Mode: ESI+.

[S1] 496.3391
184.073	100	C5H15NO4P+
236.149	51
104.107	17	C5H14NO+
496.340	15	C24H51NO7P+ (precursor)
480.368	11
125.000	9	C2H6O4P+
237.152	7
258.111	7
478.329	7	C24H49NO6P+
185.074	5
313.274	5	C19H37O3+
Annotation: Level 3: LPC 16:0 | C24H50NO7P | [M+H]+. Branching and the place of the chain on the backbone are not determined. tR 8.1 min.

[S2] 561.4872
561.488	100	C36H65O4+ (precursor)
463.379	21	C29H51O4+
405.373	17	C27H49O2+
419.389	14	C28H51O2+
543.479	14	C36H63O3+
307.263	13	C20H35O2+
95.086	13	C7H11+
391.354	10	C26H47O2+
449.363	10	C28H49O4+
417.367	10
321.275	9
149.136	9
123.117	9	C9H15+
335.295	9	C22H39O2+
173.133	8	C13H17+
293.245	8	C19H33O2+
109.101	8	C8H13+
131.084	7	C10H11+
237.185	7	C15H25O2+
263.277	7
431.351	7	C28H47O3+
151.147	7	C11H19+
315.234	7
165.162	6
121.101	6	C9H13+
406.373	6
301.212	6
319.263	6	C21H35O2+
Annotation: Ion formula C36H65O4+; adduct and structure open. Confidence 0.99. tR 8.5 min.

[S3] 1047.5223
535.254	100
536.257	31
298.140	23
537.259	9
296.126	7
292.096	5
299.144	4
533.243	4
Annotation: Unassigned. tR 8.3 min.

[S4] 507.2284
238.123	100	C16H16NO+ (piece *CC(Cc1ccccc1)NC(=O)c1ccccc1)
105.035	28	C7H5O+ benzoyl
239.126	19
224.106	14	C15H14NO+ (piece *C(Cc1ccccc1)NC(=O)c1ccccc1)
117.070	14	C9H9+
256.133	11	C16H18NO2+
122.060	5	C7H8NO+ (piece *NC(=O)c1ccccc1)
Annotation: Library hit: Asperphenamate; C32H30N2O4; [M+H]+; O=C(NC(COC(=O)C(Cc1ccccc1)NC(=O)c1ccccc1)Cc1ccccc1)c1ccccc1. tR 8.0 min.

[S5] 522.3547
184.073	100	C5H15NO4P+
522.357	19	C26H53NO7P+ (precursor)
104.107	17	C5H14NO+
433.293	8
124.999	8	C2H6O4P+
185.075	6
238.124	6	C16H16NO+
339.288	4
Annotation: Lipid: LPC 18:1 (C26H52NO7P, [M+H]+). The chain is known only by its carbons and double bonds. tR 8.3 min.

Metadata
Source given for the study: Homo sapiens
MS platform: maXis
Project: Mattress Dust
Keywords: asthma
